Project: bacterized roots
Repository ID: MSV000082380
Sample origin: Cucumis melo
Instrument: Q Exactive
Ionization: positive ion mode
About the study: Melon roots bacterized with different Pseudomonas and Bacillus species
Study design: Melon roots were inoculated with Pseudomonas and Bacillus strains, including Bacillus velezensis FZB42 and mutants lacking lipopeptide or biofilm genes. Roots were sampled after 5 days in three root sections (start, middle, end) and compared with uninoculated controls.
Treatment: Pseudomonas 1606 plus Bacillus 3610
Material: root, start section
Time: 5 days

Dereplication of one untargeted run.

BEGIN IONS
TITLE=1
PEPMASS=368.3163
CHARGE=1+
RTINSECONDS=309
81.070 21 C6H9+
83.086 4 C6H11+
93.070 12 C7H9+
95.049 4 C6H7O+
95.086 19 C7H11+
107.086 8 C8H11+
109.101 12 C8H13+
121.101 9
123.117 9 C9H15+
135.117 8 C10H15+
149.133 4
193.159 8 C13H21O+ (loss of C9H21NO2)
207.175 8 C14H23O+ (loss of C8H19NO2)
315.270 7 C22H35O+ (loss of 2 H2O + NH3)
327.078 19
333.279 100 C22H37O2+ (loss of H2O + NH3)
350.306 20 C22H40NO2+ (loss of H2O)
351.290 56 C22H39O3+ (loss of NH3)
END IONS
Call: The ion is C22H42NO3+.

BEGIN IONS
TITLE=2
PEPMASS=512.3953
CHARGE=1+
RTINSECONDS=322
81.070 13 C6H9+
84.081 6 C5H10N+
86.012 3
89.060 7
102.091 25 C5H12NO+
123.117 26 C9H15+
133.086 12
255.232 54 C16H31O2+
311.297 4
312.289 100 C19H38NO2+
313.308 3
338.305 6 C21H40NO2+ (loss of C8H14O4)
347.070 3
347.304 3
368.351 13 C23H46NO2+ (loss of C6H8O4)
447.343 3
512.395 56 C29H54NO6+ (precursor)
END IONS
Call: Ion formula probably C29H54NO6+.

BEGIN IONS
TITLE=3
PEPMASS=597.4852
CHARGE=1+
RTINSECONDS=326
79.055 39 C6H7+
81.070 87 C6H9+
83.086 12 C6H11+
91.054 21 C7H7+
93.070 52 C7H9+
95.086 72 C7H11+
105.070 21 C8H9+
107.086 32 C8H11+
109.101 32 C8H13+
119.086 15 C9H11+
121.101 38
123.117 15 C9H15+
131.086 13 C10H11+
133.101 22 C10H13+
135.117 19 C10H15+
147.117 13 C11H15+
161.132 9 C12H17+
597.488 100 C39H65O4+ (precursor)
END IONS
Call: Ion formula probably C39H65O4+.

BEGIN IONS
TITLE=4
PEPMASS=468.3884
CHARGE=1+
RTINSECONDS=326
81.070 5 C6H9+
83.086 2
84.081 4
85.065 7 C5H9O+
85.101 2
89.060 45
95.086 2
102.091 23
123.117 4 C9H15+
133.086 34
177.112 8
195.123 1
283.175 31 C12H27O7+ (loss of C12H27N)
311.258 2
311.294 67
328.321 10
368.353 100 C23H46NO2+ (loss of CH8O5)
412.381 2
END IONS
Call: The ion is C24H54NO7+. Likely class: Organooxygen compounds.

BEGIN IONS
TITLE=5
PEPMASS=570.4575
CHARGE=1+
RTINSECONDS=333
83.086 2 C6H11+
85.101 12 C6H13+
87.044 2 C4H7O2+
89.060 100 C4H9O2+
97.101 2 C7H13+
107.070 2 C4H11O3+
111.117 2 C8H15+
117.091 6 C6H13O2+
122.946 1
125.133 1 C9H17+
133.086 59 C6H13O3+
177.113 14 C8H17O4+
221.138 2 C10H21O5+
271.263 2 C17H35O2+
340.343 2
371.227 11 C16H35O9+ (loss of C13H29N)
450.766 1
553.434 5
END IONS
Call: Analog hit: Polidocanol | CCCCCCCCCCCCOCCOCCOCCOCCOCCOCCOCCOCCOCCO | [M+NH4]+ | delta -30.0106 | -CH2O. That gives C29H60O9 ([M+NH4]+). The scaffold is a hypothesis.

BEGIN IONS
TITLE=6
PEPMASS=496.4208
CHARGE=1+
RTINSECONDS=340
85.101 3
87.045 2
89.060 100
133.086 63
141.103 2
177.112 20
195.122 3
222.116 2
239.150 6 C10H23O6+
282.943 2
283.175 51 C12H27O7+
286.306 1
END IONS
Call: C26H58NO7+; most likely C26H54O7 as [M+NH4]+. No structure assigned. Likely class: Organooxygen compounds.
Chance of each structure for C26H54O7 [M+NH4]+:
- 3,6,9,12,15,18-Hexaoxadotriacontan-1-ol, CCCCCCCCCCCCCCOCCOCCOCCOCCOCCOCCO, p=0.30
- CCCCCCCCCCCCC(C)OCCOCCOCCOCCOCCOCCO (in silico), p=0.07
- something else, p=0.63

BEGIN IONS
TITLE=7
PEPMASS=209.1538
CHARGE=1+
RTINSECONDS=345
79.054 21 C6H7+ (loss of C7H14O2)
81.070 100 C6H9+ (loss of C7H12O2)
91.054 13 C7H7+ (loss of C6H14O2)
93.070 34 C7H9+ (loss of C6H12O2)
95.086 97 C7H11+ (loss of C6H10O2)
97.065 16 C6H9O+ (loss of C7H12O)
107.086 40 C8H11+ (loss of C5H10O2)
109.101 18 C8H13+ (loss of C5H8O2)
114.091 15
121.101 14
131.086 31 C10H11+ (loss of C3H10O2)
147.117 18 C11H15+ (loss of C2H6O2)
149.133 28 C11H17+ (loss of C2H4O2)
163.148 21 C12H19+ (loss of CH2O2)
173.133 68 C13H17+ (loss of 2 H2O)
174.136 16
191.143 22 C13H19O+ (loss of H2O)
209.154 84 C13H21O2+ (precursor)
END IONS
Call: The ion is C13H21O2+.

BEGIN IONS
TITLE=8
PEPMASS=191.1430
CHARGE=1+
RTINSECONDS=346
79.054 10 C6H7+ (loss of C7H12O)
81.070 14 C6H9+ (loss of C7H10O)
91.054 8 C7H7+ (loss of C6H12O)
93.070 24 C7H9+ (loss of C6H10O)
95.086 14 C7H11+ (loss of C6H8O)
97.065 3
105.070 8 C8H9+ (loss of C5H10O)
107.085 25 C8H11+ (loss of C5H8O)
109.065 5 C7H9O+ (loss of C6H10)
117.070 7 C9H9+ (loss of C4H10O)
119.086 3
121.101 3
131.086 33 C10H11+ (loss of C3H8O)
145.101 11 C11H13+ (loss of C2H6O)
147.117 23 C11H15+ (loss of C2H4O)
163.148 8 C12H19+ (loss of CO)
173.133 90 C13H17+ (loss of H2O)
191.143 100 C13H19O+ (precursor)
END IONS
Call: The ion is C13H19O+.

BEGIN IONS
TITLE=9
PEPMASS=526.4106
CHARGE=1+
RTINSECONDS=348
81.070 22 C6H9+
91.054 3
93.070 5 C7H9+
95.086 20 C7H11+
97.101 6 C7H13+
109.101 58 C8H13+
119.086 6 C9H11+
123.117 5 C9H15+
155.107 8 C9H15O2+
173.117 29 C9H17O3+
219.175 3
229.144 100 C12H21O4+
245.227 5 C18H29+
337.273 82 C21H37O3+ (loss of C9H19NO3)
491.376 51
END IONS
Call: The ion is C30H56NO6+. Likely class: Glycerolipids.

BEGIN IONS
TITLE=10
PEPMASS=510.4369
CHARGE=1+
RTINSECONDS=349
85.101 18 C6H13+
86.096 7
89.060 100
97.927 4
117.116 5
133.086 46
177.112 17
283.175 22 C12H27O7+
299.293 6
445.519 5
457.209 5
493.410 17 C27H57O7+ (loss of NH3)
END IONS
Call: C27H60NO7+; most likely C27H56O7 as [M+NH4]+. No structure assigned. Likely class: Organooxygen compounds.
Chance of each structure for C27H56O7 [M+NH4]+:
- CCCCCCCCCCCCCCCOCCOCCOCCOCCOCCOCCO, p=0.50
- something else, p=0.50

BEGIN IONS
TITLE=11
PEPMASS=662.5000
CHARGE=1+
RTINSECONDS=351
81.070 20 C6H9+
91.054 8 C7H7+
93.070 35 C7H9+
95.086 10 C7H11+
99.080 9 C6H11O+
105.070 9 C8H9+
107.086 23 C8H11+
119.086 9 C9H11+
121.101 12
133.101 9 C10H13+
135.117 28 C10H15+
151.112 9 C10H15O+
179.143 100 C12H19O+
238.000 8
277.216 45 C18H29O2+
351.253 38 C21H35O4+
525.970 7
627.465 57
END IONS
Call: C39H68NO7+; most likely C39H64O7 as [M+NH4]+. No structure assigned.

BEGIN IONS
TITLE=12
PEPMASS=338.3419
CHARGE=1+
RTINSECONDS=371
81.070 29 C6H9+
83.086 48 C6H11+
95.086 32 C7H11+
97.065 13 C6H9O+
97.101 48 C7H13+
100.076 16 C5H10NO+
107.086 14 C8H11+
109.101 22 C8H13+
111.080 14 C7H11O+
111.117 26 C8H15+
114.091 16 C6H12NO+
121.101 21
123.117 13 C9H15+
135.117 25 C10H15+
149.133 19 C11H17+ (loss of C11H27NO)
303.304 34 C22H39+ (loss of H2O + NH3)
321.315 37 C22H41O+ (loss of NH3)
338.342 100 C22H44NO+ (precursor)
END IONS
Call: C22H44NO+; most likely C22H43NO as [M+H]+. No structure assigned. Likely class: Fatty Acyls.

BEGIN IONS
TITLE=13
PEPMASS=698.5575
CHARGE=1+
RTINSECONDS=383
79.054 1
81.070 2
93.070 2
94.065 5 C6H8N+
95.086 2
96.081 1
109.101 1
119.085 2
121.101 2
245.227 2
250.253 6 C17H32N+
256.264 4
262.253 100 C18H32N+
280.263 10 C18H34NO+
500.483 5 C34H62NO+ (loss of C6H14O7)
502.497 2
518.494 10 C34H64NO2+ (loss of C6H12O6)
680.546 5 C40H74NO7+ (loss of H2O)
END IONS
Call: C40H76NO8+; most likely C40H75NO8 as [M+H]+. No structure assigned. Likely class: Sphingolipids.

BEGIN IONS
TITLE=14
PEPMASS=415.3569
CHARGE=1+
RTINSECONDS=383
85.101 2
95.086 2
123.081 2
135.081 3
149.096 3
151.076 100 C9H11O2+
163.076 2
165.091 3
177.091 39 C11H13O2+
177.127 2
191.107 29 C12H15O2+
205.123 21 C13H17O2+
219.138 2
415.357 11 C28H47O2+ (precursor)
END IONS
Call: Ion formula probably C28H47O2+. Likely class: Prenol lipids.

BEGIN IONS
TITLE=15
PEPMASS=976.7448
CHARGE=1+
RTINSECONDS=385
79.054 67 C6H7+
81.070 96 C6H9+
83.086 25 C6H11+
91.054 53 C7H7+
93.070 100 C7H9+
95.086 64 C7H11+
105.070 48 C8H9+
107.086 58 C8H11+
109.101 46 C8H13+
119.086 42 C9H11+
121.101 42
131.086 48 C10H11+
133.101 32 C10H13+
135.117 34 C10H15+
145.101 31 C11H13+
147.117 24 C11H15+
149.133 32 C11H17+
161.133 32 C12H17+
END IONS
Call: Best formula C64H94O6 as [M+NH4]+; not identified further.

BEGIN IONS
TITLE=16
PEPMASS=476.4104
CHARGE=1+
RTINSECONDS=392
85.101 7 C6H13+
95.086 5 C7H11+
109.101 4
151.076 16 C9H11O2+
165.055 4 C9H9O3+
165.091 7 C10H13O2+
167.070 83 C9H11O3+
177.091 5 C11H13O2+
179.070 4
181.086 4 C10H13O3+
189.092 6 C12H13O2+
193.087 9 C11H13O3+
203.107 6 C13H15O2+
207.102 16 C12H15O3+
217.123 5 C14H17O2+
221.118 6 C13H17O3+
413.342 6 C28H45O2+ (loss of C2H9NO)
431.352 100 C28H47O3+ (loss of C2H7N)
END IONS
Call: C30H54NO3+ fits the precursor and fragments; [M+H]+ of C30H53NO3. Structure not assigned.

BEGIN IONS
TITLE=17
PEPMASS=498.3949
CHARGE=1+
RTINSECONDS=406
79.054 14 C6H7+
81.070 62 C6H9+
91.054 13 C7H7+
93.070 42 C7H9+
95.086 34 C7H11+
105.070 21 C8H9+
107.086 46 C8H11+
109.101 29 C8H13+
119.086 17 C9H11+
121.101 24
123.117 14 C9H15+
133.101 18 C10H13+
135.117 25 C10H15+
138.092 17 C8H12NO+
147.117 20 C11H15+
149.133 14 C11H17+
480.384 42 C32H50NO2+ (loss of H2O)
498.395 100 C32H52NO3+ (precursor)
END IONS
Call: The ion is C32H52NO3+.

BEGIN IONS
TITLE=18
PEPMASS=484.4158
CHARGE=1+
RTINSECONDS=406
81.070 69 C6H9+
84.081 37 C5H10N+
93.070 34 C7H9+
95.086 54 C7H11+
96.081 19 C6H10N+
105.070 22 C8H9+
107.086 48 C8H11+
109.101 46 C8H13+
119.086 17 C9H11+
121.101 35
126.092 18 C7H12NO+
133.101 21 C10H13+
135.117 38 C10H15+
150.128 29 C10H16N+
152.144 33 C10H18N+
426.373 18 C29H48NO+ (loss of C3H6O)
466.407 35
484.416 100 C32H54NO2+ (precursor)
END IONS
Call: The ion is C32H54NO2+. Likely class: Prenol lipids.

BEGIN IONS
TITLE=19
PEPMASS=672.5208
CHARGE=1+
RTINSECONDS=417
79.055 14 C6H7+
81.070 28 C6H9+
91.054 14 C7H7+
93.070 19 C7H9+
94.065 7 C6H8N+
95.086 31 C7H11+
105.070 13 C8H9+
107.086 15 C8H11+
109.102 14 C8H13+
119.086 7 C9H11+
121.101 16
318.244 7 C20H32NO2+
335.257 13 C21H35O3+
337.274 20 C21H37O3+
392.280 6 C23H38NO4+
572.428 6
654.507 6 C41H68NO5+ (loss of H2O)
672.522 100 C41H70NO6+ (precursor)
END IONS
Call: Ion formula probably C41H70NO6+.

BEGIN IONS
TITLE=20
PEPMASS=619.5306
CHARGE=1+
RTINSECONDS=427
81.070 43 C6H9+
93.070 29 C7H9+
95.086 45 C7H11+
107.085 22 C8H11+
109.101 19 C8H13+
119.086 10 C9H11+
121.101 19
123.117 10 C9H15+
135.117 20 C10H15+
149.133 10 C11H17+
159.117 9 C12H15+
163.149 10 C12H19+
173.133 17 C13H17+
187.148 9 C14H19+
243.210 36 C18H27+
261.221 60 C18H29O+
335.257 66 C21H35O3+
341.306 100 C21H41O3+
END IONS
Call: C39H71O5+; most likely C39H70O5 as [M+H]+. No structure assigned. Likely class: Glycerolipids.

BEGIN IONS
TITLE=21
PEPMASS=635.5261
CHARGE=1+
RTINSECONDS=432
79.054 12 C6H7+
81.070 35 C6H9+
85.101 7 C6H13+
91.055 8 C7H7+
93.070 28 C7H9+
95.086 32 C7H11+
99.080 12 C6H11O+
107.086 10 C8H11+
121.101 28
135.117 23 C10H15+
145.102 7
149.133 8 C11H17+
161.132 12 C12H17+
179.143 100 C12H19O+
277.216 54 C18H29O2+
341.306 50 C21H41O3+
351.254 32 C21H35O4+
617.518 53
END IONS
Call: Ion formula probably C39H71O6+.

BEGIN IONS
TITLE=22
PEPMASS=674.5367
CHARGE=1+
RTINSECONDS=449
79.054 12 C6H7+
81.070 20 C6H9+
93.070 13 C7H9+
95.086 22 C7H11+
107.086 11 C8H11+
109.101 14 C8H13+
121.101 10
126.128 18 C8H16N+
166.159 16 C11H20N+
302.248 10 C20H32NO+
303.232 10 C20H31O2+
320.258 14 C20H34NO2+
337.274 40 C21H37O3+
394.297 16 C23H40NO4+
534.413 13
574.448 13 C35H60NO5+ (loss of C6H12O)
656.528 19 C41H70NO5+ (loss of H2O)
674.536 100 C41H72NO6+ (precursor)
END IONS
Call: Formula only (level 4): C41H71NO6, [M+H]+.
